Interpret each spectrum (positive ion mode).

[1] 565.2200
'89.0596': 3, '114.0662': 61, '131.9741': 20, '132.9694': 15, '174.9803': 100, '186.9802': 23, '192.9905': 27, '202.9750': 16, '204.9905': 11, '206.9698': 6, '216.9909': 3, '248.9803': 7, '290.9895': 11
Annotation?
No confident match or formula. RT 5.8 min.

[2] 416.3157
'76.0395': 100 (C2H6NO2+), '81.0699': 12 (C6H9+), '85.0648': 19 (C5H9O+), '93.0698': 6 (C7H9+), '95.0854': 10 (C7H11+), '105.0698': 6 (C8H9+), '107.0854': 11 (C8H11+), '109.1011': 8 (C8H13+), '121.1010': 8 (C9H13+), '133.1011': 6 (C10H13+), '135.1166': 11 (C10H15+), '147.1167': 8 (C11H15+), '149.1324': 8 (C11H17+), '159.1167': 8 (C12H15+), '161.1323': 10 (C12H17+), '187.1476': 6 (C14H19+), '213.1635': 11 (C16H21+), '215.1792': 6 (C16H23+), '227.1794': 6 (C17H23+), '323.2728': 31 (C24H35+ (C2H7NO3 lost)), '341.2838': 17 (C24H37O+ (C2H5NO2 lost)), '416.3156': 21 (C26H42NO3+ precursor)
Which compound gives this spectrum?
Composition C26H42NO3+; not identified further. Estimated probability 1.00. RT 5.0 min.

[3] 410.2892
'60.0812': 13 (C3H10N+), '67.0545': 20 (C5H7+), '71.0858': 9 (C5H11+), '81.0699': 14 (C6H9+), '85.0285': 14 (C4H5O2+), '91.0540': 12 (C7H7+), '93.0700': 7 (C7H9+), '95.0855': 13 (C7H11+), '99.0804': 10 (C6H11O+), '107.0854': 9 (C8H11+), '109.1011': 27 (C8H13+), '114.0659': 8, '119.0854': 20 (C9H11+), '123.1168': 4 (C9H15+), '133.1010': 17 (C10H13+), '144.1015': 4 (C7H14NO2+), '147.1167': 7 (C11H15+), '189.1638': 23 (C14H21+), '207.1742': 4 (C14H23O+), '233.1526': 16 (C15H21O2+), '234.1566': 9, '410.2901': 100 (C23H40NO5+ precursor)
Annotation?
Level 3: CAR 16:3;O | C23H39NO5 | [M+H]+. Only the carbons, unsaturation and extra oxygens of the chain are known. RT 5.0 min.

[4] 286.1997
'60.0811': 7 (C3H10N+), '61.0401': 6, '69.0702': 8 (C5H9+), '81.0701': 8 (C6H9+), '83.0854': 6 (C6H11+), '85.0285': 100 (C4H5O2+), '86.0965': 17 (C5H12N+), '95.0854': 6 (C7H11+), '107.0495': 4, '107.0852': 5 (C8H11+), '109.1016': 5 (C8H13+), '132.1017': 7 (C6H14NO2+), '135.0438': 6 (C8H7O2+), '191.1060': 8 (C12H15O2+ (C3H13NO2 lost)), '201.0548': 52, '205.1226': 5 (C13H17O2+ (C2H11NO2 lost)), '227.1275': 5 (C12H19O4+ (C3H9N lost)), '233.1518': 6, '268.2983': 8, '286.2011': 37 (C15H28NO4+ precursor)
Which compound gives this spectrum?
Fragments are those of a acylcarnitine. Mass fits CAR 8:1, C15H27NO4, as [M+H]+. RT 5.3 min.

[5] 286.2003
'53.9382': 5, '57.0345': 6, '60.0812': 7 (C3H10N+), '61.0401': 9, '67.8808': 5, '85.0284': 100 (C4H5O2+), '125.8775': 7, '221.9719': 8, '227.1280': 12 (C12H19O4+ (C3H9N lost)), '286.1998': 46 (C15H28NO4+ precursor)
What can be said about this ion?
Level 3: CAR 8:1 | C15H27NO4 | [M+H]+. RT 5.9 min.

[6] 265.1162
'61.0401': 7, '80.9480': 5, '83.0603': 5 (C4H7N2+), '84.0444': 21 (C4H6NO+), '84.9599': 5, '91.0543': 4 (C7H7+ benzyl/tropylium), '98.9864': 3, '129.0656': 13 (C5H9N2O2+), '130.0499': 100 (C5H8NO3+), '133.1202': 3, '135.0072': 5, '136.0757': 13 (C8H10NO+), '144.9918': 23, '147.0765': 12 (C5H11N2O3+), '151.0758': 5 (C9H11O2+), '163.0025': 72, '177.9670': 4, '181.0132': 12, '205.0249': 7, '223.1315': 3
Identity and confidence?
[M+H]+ of C13H16N2O4: Phenylacetylglutamine, NC(=O)CCC(NC(=O)Cc1ccccc1)C(=O)O. Class: Carboxylic acids and derivatives. Estimated probability 0.91. RT 6.4 min.
Chance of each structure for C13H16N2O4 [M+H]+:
0.91 Phenylacetylglutamine, NC(=O)CCC(NC(=O)Cc1ccccc1)C(=O)O
0.09 other

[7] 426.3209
'105.0696': 3 (C8H9+), '107.0855': 3 (C8H11+), '145.1009': 4 (C11H13+), '147.1167': 3 (C11H15+), '159.1167': 5 (C12H15+), '199.1473': 4 (C15H19+), '213.1635': 6 (C16H21+), '227.1788': 3 (C17H23+), '245.1535': 5, '319.2415': 4, '337.2515': 8 (C24H33O+ (H11NO4 lost)), '355.2631': 100 (C24H35O2+ (H9NO3 lost)), '356.2661': 11, '373.2736': 29 (C24H37O3+ (2 H2O + NH3 lost)), '374.2767': 3
Annotation?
C24H40O5, seen as [M+NH4]+. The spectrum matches cholic acid, CC(CCC(=O)O)C1CCC2C3C(O)CC4CC(O)CCC4(C)C3CC(O)C12C (MSI level 2). A positional isomer or stereoisomer could give the same spectrum. Class: Lipids and lipid-like molecules > Steroids and steroid derivatives. RT 5.0 min.

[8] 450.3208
'76.0396': 29 (C2H6NO2+), '81.0700': 12 (C6H9+), '95.0854': 10 (C7H11+), '107.0854': 10 (C8H11+), '121.1008': 9 (C9H13+), '135.1166': 10 (C10H15+), '147.1165': 13 (C11H15+), '149.1329': 9 (C11H17+), '158.0812': 17 (C7H12NO3+), '161.1326': 13 (C12H17+), '175.1482': 14 (C13H19+), '177.1274': 10 (C12H17O+), '185.1327': 8 (C14H17+), '189.1634': 10 (C14H21+), '201.1636': 19 (C15H21+), '215.1797': 11 (C16H23+), '321.2574': 21 (C24H33+), '339.2691': 31 (C24H35O+), '414.3000': 100 (C26H40NO3+ (2 H2O lost)), '415.3045': 17, '431.2386': 17, '432.2466': 15
What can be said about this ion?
[M+H]+ of Glycoursodeoxycholic acid (C26H43NO5); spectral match. CC(CCC(=O)NCC(=O)O)C1CCC2C3C(O)CC4CC(O)CCC4(C)C3CCC12C. RT 5.1 min.

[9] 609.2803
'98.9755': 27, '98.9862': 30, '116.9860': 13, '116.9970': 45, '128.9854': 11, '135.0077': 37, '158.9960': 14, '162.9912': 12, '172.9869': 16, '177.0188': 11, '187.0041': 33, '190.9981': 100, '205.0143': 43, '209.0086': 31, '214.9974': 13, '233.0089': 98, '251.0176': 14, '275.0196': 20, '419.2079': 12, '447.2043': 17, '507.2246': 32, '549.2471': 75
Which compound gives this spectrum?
Unassigned. RT 5.8 min.

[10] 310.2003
'57.0703': 4 (C4H9+), '60.0813': 5 (C3H10N+), '61.0400': 4, '79.0541': 4 (C6H7+), '81.0699': 12 (C6H9+), '85.0284': 100 (C4H5O2+), '93.0699': 5 (C7H9+), '95.0856': 5 (C7H11+), '109.1012': 4 (C8H13+), '121.1011': 13 (C9H13+), '131.0855': 3, '149.0965': 4 (C10H13O+), '153.0545': 3, '209.1168': 42 (C12H17O3+), '237.1120': 36 (C13H17O4+ (C4H11N lost)), '251.1283': 4 (C14H19O4+ (C3H9N lost)), '255.1220': 5, '293.1728': 3, '310.2002': 25 (C17H28NO4+ precursor)
Annotation?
CAR 10:3, C17H27NO4, [M+H]+; acylcarnitine by its class-specific fragments. RT 5.1 min.

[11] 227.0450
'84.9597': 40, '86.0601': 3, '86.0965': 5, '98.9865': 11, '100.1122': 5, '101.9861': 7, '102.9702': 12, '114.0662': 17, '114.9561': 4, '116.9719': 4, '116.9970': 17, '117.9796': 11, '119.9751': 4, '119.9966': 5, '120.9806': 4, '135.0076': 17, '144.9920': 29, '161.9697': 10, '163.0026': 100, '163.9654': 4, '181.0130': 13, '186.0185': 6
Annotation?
No confident match or formula. RT 6.5 min.

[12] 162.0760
'56.0500': 4 (C3H6N+), '61.0401': 11, '69.0339': 4, '74.0602': 20 (C3H8NO+ (C3H4O3 lost)), '76.0395': 12 (C2H6NO2+ (C4H6O2 lost)), '77.0130': 4, '89.0184': 25, '91.0542': 4, '98.0237': 100 (C4H4NO2+ (C2H8O2 lost)), '98.0599': 5 (C5H8NO+ (CH2O2 + H2O lost)), '102.0549': 10 (C4H8NO2+ (C2H4O2 lost)), '105.0335': 45, '107.0289': 15, '116.9972': 4, '120.0656': 22 (C4H10NO3+ (C2H2O lost)), '126.0549': 4 (C6H8NO2+ (2 H2O lost)), '132.9694': 7, '132.9908': 4, '134.0601': 4, '135.0074': 6, '144.0651': 7 (C6H10NO3+ (H2O lost)), '150.9803': 7
Best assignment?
Ion C6H12NO4+, likely [M+H]+ of C6H11NO4; structure open. Estimated probability 0.97. RT 7.1 min.
Chance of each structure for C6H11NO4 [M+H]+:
0.06 N-acetyl-threonine, CC(=O)NC(C(=O)O)C(C)O
0.04 3-hydroxybutyroyl glycine, CC(O)CC(=O)NCC(=O)O
0.90 other

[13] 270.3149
'57.0703': 34 (C4H9+), '71.0858': 29 (C5H11+), '84.0443': 1, '85.1012': 18 (C6H13+), '130.0498': 1, '211.1082': 4, '270.3150': 100 (C18H40N+ precursor)
Annotation?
Composition C18H40N+; not identified further. Class: Organonitrogen compounds. Estimated probability 1.00. RT 6.9 min.

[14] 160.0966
'57.0703': 29 (C4H9+), '61.0401': 7, '68.0497': 8 (C4H6N+ (C3H8O3 lost)), '70.0654': 7 (C4H8N+ (C3H6O3 lost)), '72.0810': 24 (C4H10N+ (C3H4O3 lost)), '76.0395': 24 (C2H6NO2+ (C5H8O lost)), '85.0648': 14 (C5H9O+ (C2H5NO2 lost)), '86.0601': 18 (C4H8NO+ (C3H6O2 lost)), '98.0235': 12 (C4H4NO2+ (C3H10O lost)), '98.0600': 19 (C5H8NO+ (C2H6O2 lost)), '100.0756': 100 (C5H10NO+ (C2H4O2 lost)), '114.0550': 6 (C5H8NO2+ (C2H6O lost)), '114.0913': 18 (C6H12NO+ (CH2O2 lost)), '114.1276': 14, '116.9745': 10, '116.9967': 8, '117.0696': 28, '132.9693': 45, '135.0074': 11, '142.0862': 34 (C7H12NO2+ (H2O lost)), '150.9799': 28, '160.0972': 23 (C7H14NO3+ precursor)
What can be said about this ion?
Ion C7H14NO3+, likely [M+H]+ of C7H13NO3; structure open. Estimated probability 0.99. RT 5.0 min.
Chance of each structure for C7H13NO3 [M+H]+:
0.07 Gly-C5:0, CCCCC(=O)NCC(=O)O
0.04 Isovalerylglycine, CC(C)CC(=O)NCC(=O)O
0.03 2-methylbutyrylglycine, CCC(C)C(=O)NCC(=O)O
0.86 other

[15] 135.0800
'61.0399': 5, '69.0337': 7 (C4H5O+ (C5H6 lost)), '79.0094': 13, '79.0543': 9 (C6H7+ (C3H4O lost)), '88.0144': 6, '91.0005': 5, '91.0541': 41 (C7H7+ (C2H4O lost)), '93.0696': 5 (C7H9+ (C2H2O lost)), '105.0332': 8 (C7H5O+ (C2H6 lost)), '105.0701': 13 (C8H9+ (CH2O lost)), '107.0602': 8, '107.0854': 100 (C8H11+ (CO lost)), '108.0888': 6, '109.0647': 9 (C7H9O+ (C2H2 lost)), '109.0759': 3, '110.0602': 5, '118.0649': 7, '119.0855': 5, '124.0391': 5, '135.0802': 15 (C9H11O+ precursor)
Best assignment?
Composition C9H11O+; not identified further. May be an in-source fragment. Estimated probability 0.99. RT 5.5 min.

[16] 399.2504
'55.0547': 31 (C4H7+), '57.0703': 75 (C4H9+), '59.0496': 4 (C3H7O+), '83.0856': 33 (C6H11+), '98.9842': 17 (H4O4P+), '101.0960': 53 (C6H13O+), '125.0000': 4, '143.0102': 16 (C2H8O5P+), '199.0728': 100 (C6H16O5P+), '299.1608': 34 (C12H28O6P+)
What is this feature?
[M+H]+ of C18H39O7P: Tri(butoxyethyl)phosphate, CCCCOCCOP(=O)(OCCOCCCC)OCCOCCCC. Class: Organic phosphoric acids and derivatives. Estimated probability 0.97. RT 6.4 min.
Chance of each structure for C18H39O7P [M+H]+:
0.97 Tri(butoxyethyl)phosphate, CCCCOCCOP(=O)(OCCOCCCC)OCCOCCCC
0.03 other

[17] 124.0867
'79.0180': 1, '80.0493': 1 (C5H6N+ (CH4N2 lost)), '82.0653': 1 (C5H8N+ (CH2N2 lost)), '83.0604': 6 (C4H7N2+ (C2H3N lost)), '84.0444': 1, '84.0556': 1 (C3H6N3+ (C3H4 lost)), '96.0443': 1, '96.0681': 1, '97.0759': 2 (C5H9N2+ (HCN lost)), '107.0602': 3 (C6H7N2+ (NH3 lost)), '124.0868': 100 (C6H10N3+ precursor)
Which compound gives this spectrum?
Composition C6H10N3+; not identified further. Class: Diazines. Estimated probability 1.00. RT 8.1 min.

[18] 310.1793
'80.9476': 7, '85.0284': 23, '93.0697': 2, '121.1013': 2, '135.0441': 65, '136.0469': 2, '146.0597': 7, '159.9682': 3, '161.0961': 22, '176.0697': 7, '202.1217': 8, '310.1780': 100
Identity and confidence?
No annotation. RT 6.5 min.

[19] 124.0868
'56.9653': 1, '60.9581': 1, '61.0400': 1, '69.0337': 1, '79.0180': 2, '80.0496': 1 (C5H6N+ (CH4N2 lost)), '81.0146': 1, '82.0651': 1 (C5H8N+ (CH2N2 lost)), '83.0604': 5 (C4H7N2+ (C2H3N lost)), '84.0445': 2, '84.0555': 1 (C3H6N3+ (C3H4 lost)), '88.0231': 1, '90.0195': 1, '96.0442': 2, '96.0683': 2, '97.0760': 3 (C5H9N2+ (HCN lost)), '107.0603': 4 (C6H7N2+ (NH3 lost)), '124.0868': 100 (C6H10N3+ precursor)
Best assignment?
Composition C6H10N3+; not identified further. Class: Diazines. Estimated probability 1.00. RT 7.5 min.

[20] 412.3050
'57.0703': 4 (C4H9+), '60.0812': 15 (C3H10N+), '67.0546': 9 (C5H7+), '69.0702': 7 (C5H9+), '72.0808': 4 (C4H10N+), '79.0545': 4 (C6H7+), '81.0700': 11 (C6H9+), '83.0857': 9 (C6H11+), '84.1186': 5, '85.0284': 22 (C4H5O2+), '93.0698': 8 (C7H9+), '95.0854': 17 (C7H11+), '107.0853': 5 (C8H11+), '109.1012': 7 (C8H13+), '114.0661': 8, '121.1012': 44 (C9H13+), '123.1172': 5 (C9H15+), '135.1171': 24 (C10H15+), '149.1321': 5 (C11H17+), '191.1801': 31 (C14H23+), '209.1899': 5 (C14H25O+), '412.3063': 100 (C23H42NO5+ precursor)
What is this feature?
Lipid: CAR 16:2;O (C23H41NO5, [M+H]+). The places of the oxygens and of any double bond are not determined. RT 5.4 min.

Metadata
Sample origin: Homo sapiens
Instrument: Q Exactive
Clinical group: no diabetes, overweight
Method: C18 RP-UHPLC, positive mode, Q Exactive
Material: urine
Title: IIN - Seed Urine Data
Repository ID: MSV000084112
